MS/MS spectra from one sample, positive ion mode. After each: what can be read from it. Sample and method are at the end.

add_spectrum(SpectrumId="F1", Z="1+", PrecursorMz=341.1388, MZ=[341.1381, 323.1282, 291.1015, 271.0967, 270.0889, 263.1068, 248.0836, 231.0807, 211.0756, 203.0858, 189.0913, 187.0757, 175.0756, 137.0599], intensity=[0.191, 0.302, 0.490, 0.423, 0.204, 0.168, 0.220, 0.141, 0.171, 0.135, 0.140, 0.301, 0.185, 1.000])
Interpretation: Ion formula C20H21O5+; adduct and structure open. Energy setting: 27.5.
Peak formulas, by exact mass: 137.0599: C8H9O2+; 175.0756: C11H11O2+; 187.0757: C12H11O2+; 189.0913: C12H13O2+; 203.0858: C16H11+; 211.0756: C14H11O2+; 231.0807: C17H11O+; 248.0836: C17H12O2+•; 263.1068: C18H15O2+ loss of C2H6O3; 270.0889: C16H14O4+•; 271.0967: C16H15O4+ loss of C4H6O; 291.1015: C19H15O3+ loss of CH6O2; 323.1282: C20H19O4+ loss of H2O; 341.1381: C20H21O5+ precursor

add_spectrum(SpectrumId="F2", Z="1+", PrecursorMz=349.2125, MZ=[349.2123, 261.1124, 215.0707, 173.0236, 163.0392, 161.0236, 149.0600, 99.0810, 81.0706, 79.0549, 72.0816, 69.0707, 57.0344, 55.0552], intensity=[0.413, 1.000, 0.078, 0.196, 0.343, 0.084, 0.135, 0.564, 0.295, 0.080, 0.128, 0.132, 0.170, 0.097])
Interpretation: C19H29N2O4+; most likely C19H28N2O4 as [M+H]+. No structure assigned. Energy setting: 27.5.
Peak formulas, by exact mass: 55.0552: C4H7+; 57.0344: C3H5O+; 69.0707: C5H9+; 72.0816: C4H10N+; 79.0549: C6H7+; 81.0706: C6H9+; 99.0810: C6H11O+; 149.0600: C9H9O2+; 161.0236: C9H5O3+; 163.0392: C9H7O3+; 261.1124: C15H17O4+ loss of C4H12N2; 349.2123: C19H29N2O4+ precursor

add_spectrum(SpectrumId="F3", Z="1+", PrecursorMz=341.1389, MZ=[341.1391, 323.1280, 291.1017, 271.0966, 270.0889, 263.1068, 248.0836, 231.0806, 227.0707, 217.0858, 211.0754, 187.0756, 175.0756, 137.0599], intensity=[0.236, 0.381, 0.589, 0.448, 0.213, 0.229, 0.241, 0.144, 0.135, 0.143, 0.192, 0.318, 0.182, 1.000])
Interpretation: Precursor ion composition C20H21O5+; no structure assigned. Energy setting: 27.5.
Peak formulas, by exact mass: 137.0599: C8H9O2+; 175.0756: C11H11O2+; 187.0756: C12H11O2+; 211.0754: C14H11O2+; 217.0858: C13H13O3+; 227.0707: C14H11O3+; 231.0806: C17H11O+; 248.0836: C17H12O2+•; 263.1068: C18H15O2+ loss of C2H6O3; 270.0889: C16H14O4+•; 271.0966: C16H15O4+ loss of C4H6O; 291.1017: C19H15O3+ loss of CH6O2; 323.1280: C20H19O4+ loss of H2O; 341.1391: C20H21O5+ precursor

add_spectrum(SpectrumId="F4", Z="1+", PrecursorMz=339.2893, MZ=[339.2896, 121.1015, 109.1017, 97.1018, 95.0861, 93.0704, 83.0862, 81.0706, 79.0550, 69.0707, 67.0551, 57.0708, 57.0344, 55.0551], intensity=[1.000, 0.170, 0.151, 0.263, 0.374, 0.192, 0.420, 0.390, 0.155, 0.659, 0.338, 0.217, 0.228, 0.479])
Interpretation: C21H39O3+; most likely C21H40O4 as [M+H-H2O]+. No structure assigned. Likely class: Glycerolipids. Energy setting: 27.5.
Peak formulas, by exact mass: 55.0551: C4H7+; 57.0344: C3H5O+; 57.0708: C4H9+; 67.0551: C5H7+; 69.0707: C5H9+; 79.0550: C6H7+; 81.0706: C6H9+; 83.0862: C6H11+; 93.0704: C7H9+; 95.0861: C7H11+; 97.1018: C7H13+; 109.1017: C8H13+; 121.1015: C9H13+; 339.2896: C21H39O3+ precursor

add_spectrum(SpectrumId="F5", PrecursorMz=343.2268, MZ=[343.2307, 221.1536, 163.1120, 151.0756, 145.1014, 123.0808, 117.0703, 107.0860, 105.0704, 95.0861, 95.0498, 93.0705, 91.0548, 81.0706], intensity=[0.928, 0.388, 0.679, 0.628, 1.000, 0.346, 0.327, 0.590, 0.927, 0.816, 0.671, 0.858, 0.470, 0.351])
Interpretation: No confident match or formula. Energy setting: 27.5.

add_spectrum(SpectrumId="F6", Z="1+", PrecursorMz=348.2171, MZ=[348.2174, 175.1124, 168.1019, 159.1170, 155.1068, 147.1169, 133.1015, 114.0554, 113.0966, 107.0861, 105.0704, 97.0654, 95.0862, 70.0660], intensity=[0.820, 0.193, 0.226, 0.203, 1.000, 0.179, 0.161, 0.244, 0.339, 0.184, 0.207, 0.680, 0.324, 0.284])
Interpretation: Ion formula C20H30NO4+; adduct and structure open. Energy setting: 27.5.
Peak formulas, by exact mass: 70.0660: C4H8N+; 95.0862: C7H11+; 97.0654: C6H9O+; 105.0704: C8H9+; 107.0861: C8H11+; 113.0966: C7H13O+; 114.0554: C5H8NO2+; 133.1015: C10H13+; 147.1169: C11H15+; 155.1068: C9H15O2+; 159.1170: C12H15+; 168.1019: C9H14NO2+; 175.1124: C12H15O+; 348.2174: C20H30NO4+ precursor

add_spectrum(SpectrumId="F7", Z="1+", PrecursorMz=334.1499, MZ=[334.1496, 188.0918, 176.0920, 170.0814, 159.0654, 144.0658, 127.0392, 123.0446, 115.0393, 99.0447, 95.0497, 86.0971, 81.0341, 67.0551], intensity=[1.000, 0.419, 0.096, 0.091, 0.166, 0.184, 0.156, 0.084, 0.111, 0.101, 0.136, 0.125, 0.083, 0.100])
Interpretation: Ion formula C14H24NO8+; adduct and structure open. Energy setting: 27.5.
Peak formulas, by exact mass: 67.0551: C5H7+; 81.0341: C5H5O+; 86.0971: C5H12N+; 95.0497: C6H7O+; 99.0447: C5H7O2+; 115.0393: C5H7O3+; 123.0446: C7H7O2+; 127.0392: C6H7O3+; 144.0658: C6H10NO3+; 159.0654: C7H11O4+; 170.0814: C8H12NO3+; 176.0920: C7H14NO4+; 188.0918: C8H14NO4+; 334.1496: C14H24NO8+ precursor

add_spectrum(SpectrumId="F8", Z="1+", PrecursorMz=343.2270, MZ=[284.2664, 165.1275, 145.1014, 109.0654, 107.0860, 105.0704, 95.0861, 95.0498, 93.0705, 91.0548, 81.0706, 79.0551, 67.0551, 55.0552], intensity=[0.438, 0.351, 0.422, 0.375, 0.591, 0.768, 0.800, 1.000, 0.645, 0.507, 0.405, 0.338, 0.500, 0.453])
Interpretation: Ion formula C22H31O3+; adduct and structure open. Energy setting: 27.5.
Peak formulas, by exact mass: 55.0552: C4H7+; 67.0551: C5H7+; 79.0551: C6H7+; 81.0706: C6H9+; 91.0548: C7H7+; 93.0705: C7H9+; 95.0498: C6H7O+; 95.0861: C7H11+; 105.0704: C8H9+; 107.0860: C8H11+; 109.0654: C7H9O+; 145.1014: C11H13+; 165.1275: C11H17O+

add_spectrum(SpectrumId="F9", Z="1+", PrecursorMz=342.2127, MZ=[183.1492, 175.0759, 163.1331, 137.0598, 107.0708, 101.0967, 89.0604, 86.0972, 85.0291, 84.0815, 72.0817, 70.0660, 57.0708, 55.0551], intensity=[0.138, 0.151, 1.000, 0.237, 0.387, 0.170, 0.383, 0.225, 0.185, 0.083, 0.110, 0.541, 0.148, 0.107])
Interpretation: Ion formula C14H32NO8+; adduct and structure open. Likely class: Organooxygen compounds. Energy setting: 27.5.
Peak formulas, by exact mass: 55.0551: C4H7+; 57.0708: C4H9+; 85.0291: C4H5O2+; 89.0604: C4H9O2+; 101.0967: C6H13O+; 107.0708: C4H11O3+; 137.0598: C8H9O2+; 163.1331: C8H19O3+; 175.0759: C11H11O2+

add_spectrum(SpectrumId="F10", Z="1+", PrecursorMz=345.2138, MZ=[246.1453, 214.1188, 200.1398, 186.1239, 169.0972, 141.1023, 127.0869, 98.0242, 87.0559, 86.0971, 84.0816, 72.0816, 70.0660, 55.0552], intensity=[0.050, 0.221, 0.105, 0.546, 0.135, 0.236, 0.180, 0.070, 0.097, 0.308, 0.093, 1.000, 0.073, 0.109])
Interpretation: C15H29N4O5+; most likely C15H28N4O5 as [M+H]+. No structure assigned. Energy setting: 27.5.
Structure candidates for C15H28N4O5 [M+H]+, most likely first: Asn-Val-Ile, CCC(C)C(NC(=O)C(NC(=O)C(N)CC(N)=O)C(C)C)C(=O)O (0.11); Asn-Val-Leu, CC(C)CC(NC(=O)C(NC(=O)C(N)CC(N)=O)C(C)C)C(=O)O (0.05); none of these (0.84)
Peak formulas, by exact mass: 55.0552: C4H7+; 70.0660: C4H8N+; 72.0816: C4H10N+; 84.0816: C5H10N+; 86.0971: C5H12N+; 87.0559: C3H7N2O+; 98.0242: C4H4NO2+; 127.0869: C6H11N2O+; 141.1023: C7H13N2O+; 169.0972: C8H13N2O2+; 186.1239: C8H16N3O2+; 200.1398: C9H18N3O2+; 214.1188: C9H16N3O3+; 246.1453: C10H20N3O4+ loss of C5H9NO

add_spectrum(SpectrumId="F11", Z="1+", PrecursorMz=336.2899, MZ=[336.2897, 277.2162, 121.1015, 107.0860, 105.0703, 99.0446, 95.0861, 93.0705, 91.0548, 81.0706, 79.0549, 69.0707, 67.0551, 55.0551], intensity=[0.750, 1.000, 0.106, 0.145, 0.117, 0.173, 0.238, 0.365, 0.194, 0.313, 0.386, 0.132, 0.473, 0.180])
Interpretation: C21H38NO2+; most likely C21H38NO2 as [M]+. No structure assigned. Likely class: Organonitrogen compounds. Energy setting: 27.5.
Peak formulas, by exact mass: 55.0551: C4H7+; 67.0551: C5H7+; 69.0707: C5H9+; 79.0549: C6H7+; 81.0706: C6H9+; 91.0548: C7H7+; 93.0705: C7H9+; 95.0861: C7H11+; 99.0446: C5H7O2+; 105.0703: C8H9+; 107.0860: C8H11+; 121.1015: C9H13+; 277.2162: C18H29O2+ loss of C3H9N; 336.2897: C21H38NO2+ precursor

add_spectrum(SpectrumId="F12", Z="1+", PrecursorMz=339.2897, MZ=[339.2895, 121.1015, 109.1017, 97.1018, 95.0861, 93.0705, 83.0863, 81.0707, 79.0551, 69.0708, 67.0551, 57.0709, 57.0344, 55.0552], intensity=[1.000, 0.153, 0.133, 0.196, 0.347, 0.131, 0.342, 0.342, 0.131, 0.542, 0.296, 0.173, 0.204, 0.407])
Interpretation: C21H39O3+; most likely C21H40O4 as [M+H-H2O]+. No structure assigned. Likely class: Glycerolipids. Energy setting: 27.5.
Peak formulas, by exact mass: 55.0552: C4H7+; 57.0344: C3H5O+; 57.0709: C4H9+; 67.0551: C5H7+; 69.0708: C5H9+; 79.0551: C6H7+; 81.0707: C6H9+; 83.0863: C6H11+; 93.0705: C7H9+; 95.0861: C7H11+; 97.1018: C7H13+; 109.1017: C8H13+; 121.1015: C9H13+; 339.2895: C21H39O3+ precursor

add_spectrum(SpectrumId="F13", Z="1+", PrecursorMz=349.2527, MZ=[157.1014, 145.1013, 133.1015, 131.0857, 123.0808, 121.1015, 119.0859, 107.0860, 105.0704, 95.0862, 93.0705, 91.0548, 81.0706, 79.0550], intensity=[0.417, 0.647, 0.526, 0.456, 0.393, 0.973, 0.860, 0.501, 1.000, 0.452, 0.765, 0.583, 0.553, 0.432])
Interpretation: Ion formula C25H33O+; adduct and structure open. Energy setting: 27.5.
Structure candidates, most likely first: CC(C=O)=CC=CC=C(C)C=CC=C(C)C=CC1C(C)=CC(O)CC1(C)C as [M+H-H2O]+ (0.09); CC(C=O)=CC=CC=C(C)C=CC=C(C)C=CC1C(C)=CC=CC1(C)C as [M+H]+ (in silico) (0.04); CC(C)=CC=CC(C)=CC=CC(C)=CC=CC=C(C)C=CC=C(C)C=O as [M+H]+ (in silico) (0.03); none of these (0.84)
Peak formulas, by exact mass: 79.0550: C6H7+; 81.0706: C6H9+; 91.0548: C7H7+; 93.0705: C7H9+; 95.0862: C7H11+; 105.0704: C8H9+; 107.0860: C8H11+; 119.0859: C9H11+; 121.1015: C9H13+; 123.0808: C8H11O+; 131.0857: C10H11+; 133.1015: C10H13+; 145.1013: C11H13+; 157.1014: C12H13+

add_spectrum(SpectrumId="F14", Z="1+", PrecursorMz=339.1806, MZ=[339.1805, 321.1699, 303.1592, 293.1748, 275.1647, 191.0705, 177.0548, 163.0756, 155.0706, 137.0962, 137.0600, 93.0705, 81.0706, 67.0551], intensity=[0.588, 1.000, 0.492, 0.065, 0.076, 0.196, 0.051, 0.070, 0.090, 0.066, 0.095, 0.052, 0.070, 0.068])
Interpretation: C18H27O6+; most likely C18H26O6 as [M+H]+. No structure assigned. Energy setting: 27.5.
Peak formulas, by exact mass: 67.0551: C5H7+; 81.0706: C6H9+; 93.0705: C7H9+; 137.0600: C8H9O2+; 137.0962: C9H13O+; 155.0706: C8H11O3+; 163.0756: C10H11O2+; 177.0548: C10H9O3+; 191.0705: C11H11O3+; 275.1647: C17H23O3+ loss of CH2O2 + H2O; 293.1748: C17H25O4+ loss of CH2O2; 303.1592: C18H23O4+ loss of 2 H2O; 321.1699: C18H25O5+ loss of H2O; 339.1805: C18H27O6+ precursor

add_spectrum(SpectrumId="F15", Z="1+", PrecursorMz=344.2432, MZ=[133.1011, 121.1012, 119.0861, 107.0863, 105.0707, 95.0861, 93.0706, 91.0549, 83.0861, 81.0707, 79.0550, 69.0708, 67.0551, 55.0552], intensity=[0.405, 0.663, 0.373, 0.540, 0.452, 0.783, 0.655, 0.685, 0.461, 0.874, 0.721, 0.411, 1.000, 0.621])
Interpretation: Ion formula C18H34NO5+; adduct and structure open. Energy setting: 27.5.
Peak formulas, by exact mass: 55.0552: C4H7+; 67.0551: C5H7+; 69.0708: C5H9+; 79.0550: C6H7+; 81.0707: C6H9+; 83.0861: C6H11+; 91.0549: C7H7+; 93.0706: C7H9+; 95.0861: C7H11+; 105.0707: C8H9+; 107.0863: C8H11+; 119.0861: C9H11+; 121.1012: C9H13+; 133.1011: C10H13+

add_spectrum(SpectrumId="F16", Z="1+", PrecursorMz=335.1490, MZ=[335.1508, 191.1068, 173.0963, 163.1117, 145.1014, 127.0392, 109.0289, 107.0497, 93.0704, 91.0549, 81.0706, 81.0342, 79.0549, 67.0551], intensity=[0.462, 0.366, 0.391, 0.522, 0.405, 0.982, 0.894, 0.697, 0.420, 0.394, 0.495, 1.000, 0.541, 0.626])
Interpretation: Ion formula C18H23O6+; adduct and structure open. Energy setting: 27.5.
Peak formulas, by exact mass: 67.0551: C5H7+; 79.0549: C6H7+; 81.0342: C5H5O+; 81.0706: C6H9+; 91.0549: C7H7+; 93.0704: C7H9+; 107.0497: C7H7O+; 109.0289: C6H5O2+; 127.0392: C6H7O3+; 145.1014: C11H13+; 163.1117: C11H15O+; 173.0963: C12H13O+; 191.1068: C12H15O2+; 335.1508: C18H23O6+ precursor

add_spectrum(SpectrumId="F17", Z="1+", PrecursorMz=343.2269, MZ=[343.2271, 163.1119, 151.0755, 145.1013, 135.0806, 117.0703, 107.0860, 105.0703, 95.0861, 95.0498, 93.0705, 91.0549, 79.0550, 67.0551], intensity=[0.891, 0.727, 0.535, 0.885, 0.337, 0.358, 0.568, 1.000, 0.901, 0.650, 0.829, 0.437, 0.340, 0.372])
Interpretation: Ion formula C22H31O3+; adduct and structure open. Energy setting: 27.5.
Peak formulas, by exact mass: 67.0551: C5H7+; 79.0550: C6H7+; 91.0549: C7H7+; 93.0705: C7H9+; 95.0498: C6H7O+; 95.0861: C7H11+; 105.0703: C8H9+; 107.0860: C8H11+; 117.0703: C9H9+; 135.0806: C9H11O+; 145.1013: C11H13+; 151.0755: C9H11O2+; 163.1119: C11H15O+; 343.2271: C22H31O3+ precursor

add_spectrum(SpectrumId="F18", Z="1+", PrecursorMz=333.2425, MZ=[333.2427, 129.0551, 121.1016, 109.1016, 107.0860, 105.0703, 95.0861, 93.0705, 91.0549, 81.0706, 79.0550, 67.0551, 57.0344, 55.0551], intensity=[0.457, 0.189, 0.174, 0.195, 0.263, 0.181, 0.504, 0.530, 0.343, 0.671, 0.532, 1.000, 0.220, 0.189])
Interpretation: Ion formula C21H33O3+; adduct and structure open. Energy setting: 27.5.
Peak formulas, by exact mass: 55.0551: C4H7+; 57.0344: C3H5O+; 67.0551: C5H7+; 79.0550: C6H7+; 81.0706: C6H9+; 91.0549: C7H7+; 93.0705: C7H9+; 95.0861: C7H11+; 105.0703: C8H9+; 107.0860: C8H11+; 109.1016: C8H13+; 121.1016: C9H13+; 129.0551: C6H9O3+; 333.2427: C21H33O3+ precursor

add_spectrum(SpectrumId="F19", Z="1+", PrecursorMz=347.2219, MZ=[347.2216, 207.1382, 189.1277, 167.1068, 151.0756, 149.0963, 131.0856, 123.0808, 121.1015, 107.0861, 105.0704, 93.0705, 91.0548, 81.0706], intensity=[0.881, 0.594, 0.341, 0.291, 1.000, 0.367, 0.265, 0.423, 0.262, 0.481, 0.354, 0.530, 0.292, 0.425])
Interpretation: Ion formula C21H31O4+; adduct and structure open. Energy setting: 27.5.
Peak formulas, by exact mass: 81.0706: C6H9+; 91.0548: C7H7+; 93.0705: C7H9+; 105.0704: C8H9+; 107.0861: C8H11+; 121.1015: C9H13+; 123.0808: C8H11O+; 131.0856: C10H11+; 149.0963: C10H13O+; 151.0756: C9H11O2+; 167.1068: C10H15O2+; 189.1277: C13H17O+; 207.1382: C13H19O2+; 347.2216: C21H31O4+ precursor

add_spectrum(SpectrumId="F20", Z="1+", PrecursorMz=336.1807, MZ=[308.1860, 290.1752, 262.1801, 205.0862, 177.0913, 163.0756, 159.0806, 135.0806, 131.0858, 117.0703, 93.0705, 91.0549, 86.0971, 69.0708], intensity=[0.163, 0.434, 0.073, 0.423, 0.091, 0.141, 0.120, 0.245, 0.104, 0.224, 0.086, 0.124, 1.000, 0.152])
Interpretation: Best ion formula, uncertain: C18H26NO5+. Likely class: Carboxylic acids and derivatives. Energy setting: 27.5.
Peak formulas, by exact mass: 69.0708: C5H9+; 86.0971: C5H12N+; 91.0549: C7H7+; 93.0705: C7H9+; 117.0703: C9H9+; 131.0858: C10H11+; 135.0806: C9H11O+; 159.0806: C11H11O+; 163.0756: C10H11O2+; 177.0913: C11H13O2+; 205.0862: C12H13O3+; 262.1801: C16H24NO2+ loss of C2H2O3; 290.1752: C17H24NO3+ loss of CH2O2; 308.1860: C17H26NO4+ loss of CO

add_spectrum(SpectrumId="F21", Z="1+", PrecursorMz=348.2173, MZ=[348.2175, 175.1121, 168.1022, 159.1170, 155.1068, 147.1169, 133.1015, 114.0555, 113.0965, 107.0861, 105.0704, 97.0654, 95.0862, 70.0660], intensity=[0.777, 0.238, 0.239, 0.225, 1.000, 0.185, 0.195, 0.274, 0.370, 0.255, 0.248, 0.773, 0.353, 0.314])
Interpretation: Ion formula C20H30NO4+; adduct and structure open. Energy setting: 27.5.
Peak formulas, by exact mass: 70.0660: C4H8N+; 95.0862: C7H11+; 97.0654: C6H9O+; 105.0704: C8H9+; 107.0861: C8H11+; 113.0965: C7H13O+; 114.0555: C5H8NO2+; 133.1015: C10H13+; 147.1169: C11H15+; 155.1068: C9H15O2+; 159.1170: C12H15+; 168.1022: C9H14NO2+; 175.1121: C12H15O+; 348.2175: C20H30NO4+ precursor

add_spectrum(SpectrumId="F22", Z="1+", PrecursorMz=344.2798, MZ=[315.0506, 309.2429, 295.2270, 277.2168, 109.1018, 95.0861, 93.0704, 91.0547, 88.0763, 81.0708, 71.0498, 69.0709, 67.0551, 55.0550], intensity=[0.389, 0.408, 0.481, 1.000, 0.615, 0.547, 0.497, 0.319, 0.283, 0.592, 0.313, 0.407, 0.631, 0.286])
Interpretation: Ion formula C19H38NO4+; adduct and structure open. Energy setting: 27.5.
Peak formulas, by exact mass: 55.0550: C4H7+; 67.0551: C5H7+; 69.0709: C5H9+; 71.0498: C4H7O+; 81.0708: C6H9+; 91.0547: C7H7+; 93.0704: C7H9+; 95.0861: C7H11+; 109.1018: C8H13+; 277.2168: C18H29O2+ loss of CH9NO2; 295.2270: C18H31O3+ loss of CH7NO; 309.2429: C19H33O3+ loss of H2O + NH3

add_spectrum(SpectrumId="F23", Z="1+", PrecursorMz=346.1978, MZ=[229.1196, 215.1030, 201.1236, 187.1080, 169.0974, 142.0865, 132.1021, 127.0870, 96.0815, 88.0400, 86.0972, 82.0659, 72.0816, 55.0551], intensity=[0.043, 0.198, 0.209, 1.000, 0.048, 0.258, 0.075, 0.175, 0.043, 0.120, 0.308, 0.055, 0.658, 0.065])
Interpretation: C15H28N3O6+; most likely C15H27N3O6 as [M+H]+. No structure assigned. Likely class: Polypeptides. Energy setting: 27.5.
Structure candidates for C15H27N3O6 [M+H]+, most likely first: Val-Asp-Ile, CCC(C)C(NC(=O)C(CC(=O)O)NC(=O)C(N)C(C)C)C(=O)O (0.09); Val-Asp-Leu, CC(C)CC(NC(=O)C(CC(=O)O)NC(=O)C(N)C(C)C)C(=O)O (0.07); none of these (0.84)
Peak formulas, by exact mass: 55.0551: C4H7+; 72.0816: C4H10N+; 82.0659: C5H8N+; 86.0972: C5H12N+; 88.0400: C3H6NO2+; 96.0815: C6H10N+; 127.0870: C6H11N2O+; 132.1021: C6H14NO2+; 142.0865: C7H12NO2+; 169.0974: C8H13N2O2+; 187.1080: C8H15N2O3+; 201.1236: C9H17N2O3+; 215.1030: C9H15N2O4+; 229.1196: C10H17N2O4+

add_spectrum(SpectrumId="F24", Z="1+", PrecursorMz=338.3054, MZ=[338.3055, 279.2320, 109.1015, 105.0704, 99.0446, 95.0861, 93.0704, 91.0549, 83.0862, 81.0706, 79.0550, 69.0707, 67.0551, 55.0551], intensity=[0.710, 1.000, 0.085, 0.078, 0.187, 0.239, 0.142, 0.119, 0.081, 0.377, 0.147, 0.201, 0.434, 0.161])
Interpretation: C21H40NO2+; most likely C21H40NO2 as [M]+. No structure assigned. Energy setting: 27.5.
Peak formulas, by exact mass: 55.0551: C4H7+; 67.0551: C5H7+; 69.0707: C5H9+; 79.0550: C6H7+; 81.0706: C6H9+; 83.0862: C6H11+; 91.0549: C7H7+; 93.0704: C7H9+; 95.0861: C7H11+; 99.0446: C5H7O2+; 105.0704: C8H9+; 109.1015: C8H13+; 279.2320: C18H31O2+ loss of C3H9N; 338.3055: C21H40NO2+ precursor

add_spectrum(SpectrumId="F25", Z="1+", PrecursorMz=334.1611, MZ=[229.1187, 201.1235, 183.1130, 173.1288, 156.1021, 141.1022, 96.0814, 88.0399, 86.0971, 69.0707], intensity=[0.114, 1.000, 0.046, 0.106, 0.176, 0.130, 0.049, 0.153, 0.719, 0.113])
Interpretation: C13H24N3O7+; most likely C13H23N3O7 as [M+H]+. No structure assigned. Energy setting: 27.5.
Peak formulas, by exact mass: 69.0707: C5H9+; 86.0971: C5H12N+; 88.0399: C3H6NO2+; 96.0814: C6H10N+; 141.1022: C7H13N2O+; 156.1021: C8H14NO2+; 173.1288: C8H17N2O2+; 183.1130: C9H15N2O2+; 201.1235: C9H17N2O3+; 229.1187: C10H17N2O4+

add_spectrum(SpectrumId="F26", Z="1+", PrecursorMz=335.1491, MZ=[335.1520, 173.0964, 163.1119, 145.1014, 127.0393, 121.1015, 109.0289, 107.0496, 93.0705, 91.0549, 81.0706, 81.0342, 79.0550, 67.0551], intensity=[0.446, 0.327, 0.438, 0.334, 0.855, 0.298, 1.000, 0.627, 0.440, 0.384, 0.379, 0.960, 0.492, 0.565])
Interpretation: Ion formula C18H23O6+; adduct and structure open. Energy setting: 27.5.
Peak formulas, by exact mass: 67.0551: C5H7+; 79.0550: C6H7+; 81.0342: C5H5O+; 81.0706: C6H9+; 91.0549: C7H7+; 93.0705: C7H9+; 107.0496: C7H7O+; 109.0289: C6H5O2+; 121.1015: C9H13+; 127.0393: C6H7O3+; 145.1014: C11H13+; 163.1119: C11H15O+; 173.0964: C12H13O+; 335.1520: C18H23O6+ precursor

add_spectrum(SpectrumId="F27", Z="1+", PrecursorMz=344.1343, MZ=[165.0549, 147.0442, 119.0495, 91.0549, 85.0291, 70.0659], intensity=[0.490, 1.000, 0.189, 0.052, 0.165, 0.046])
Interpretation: C15H22NO8+; most likely C15H18O8 as [M+NH4]+. No structure assigned. Energy setting: 27.5.
Peak formulas, by exact mass: 85.0291: C4H5O2+; 91.0549: C7H7+; 119.0495: C8H7O+; 147.0442: C9H7O2+; 165.0549: C9H9O3+

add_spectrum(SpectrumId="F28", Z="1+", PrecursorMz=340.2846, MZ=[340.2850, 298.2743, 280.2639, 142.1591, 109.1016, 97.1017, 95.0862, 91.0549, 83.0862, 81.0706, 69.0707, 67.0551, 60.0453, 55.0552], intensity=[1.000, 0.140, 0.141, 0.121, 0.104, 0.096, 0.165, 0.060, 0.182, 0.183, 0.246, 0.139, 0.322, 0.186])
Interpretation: Ion formula C20H38NO3+; adduct and structure open. Energy setting: 27.5.
Peak formulas, by exact mass: 55.0552: C4H7+; 60.0453: C2H6NO+; 67.0551: C5H7+; 69.0707: C5H9+; 81.0706: C6H9+; 83.0862: C6H11+; 91.0549: C7H7+; 95.0862: C7H11+; 97.1017: C7H13+; 109.1016: C8H13+; 142.1591: C9H20N+; 280.2639: C18H34NO+ loss of C2H4O2; 298.2743: C18H36NO2+ loss of C2H2O; 340.2850: C20H38NO3+ precursor

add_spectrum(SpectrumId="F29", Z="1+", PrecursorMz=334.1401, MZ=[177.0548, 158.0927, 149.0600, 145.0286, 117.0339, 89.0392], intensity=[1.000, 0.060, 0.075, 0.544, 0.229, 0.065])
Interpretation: Best ion formula, uncertain: C16H20N3O5+. Energy setting: 27.5.
Peak formulas, by exact mass: 89.0392: C7H5+; 117.0339: C8H5O+; 145.0286: C9H5O2+; 149.0600: C9H9O2+; 158.0927: C6H12N3O2+; 177.0548: C10H9O3+

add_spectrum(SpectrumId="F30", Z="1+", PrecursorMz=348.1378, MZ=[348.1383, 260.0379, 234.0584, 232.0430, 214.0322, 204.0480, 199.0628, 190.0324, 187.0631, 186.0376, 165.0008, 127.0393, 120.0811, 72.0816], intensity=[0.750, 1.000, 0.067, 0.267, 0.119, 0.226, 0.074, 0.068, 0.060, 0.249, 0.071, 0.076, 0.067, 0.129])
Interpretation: C17H22N3O3S+; most likely C17H21N3O3S as [M+H]+. No structure assigned. Energy setting: 27.5.
Peak formulas, by exact mass: 72.0816: C4H10N+; 120.0811: C8H10N+; 127.0393: C6H7O3+; 165.0008: C8H5O2S+; 186.0376: C11H8NS+; 190.0324: C10H8NOS+; 204.0480: C11H10NOS+; 214.0322: C12H8NOS+; 232.0430: C12H10NO2S+; 234.0584: C12H12NO2S+; 260.0379: C13H10NO3S+ loss of C4H12N2; 348.1383: C17H22N3O3S+ precursor

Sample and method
Source given for the study: Lycium chinense
Mass spectrometer: Q Exactive
Project: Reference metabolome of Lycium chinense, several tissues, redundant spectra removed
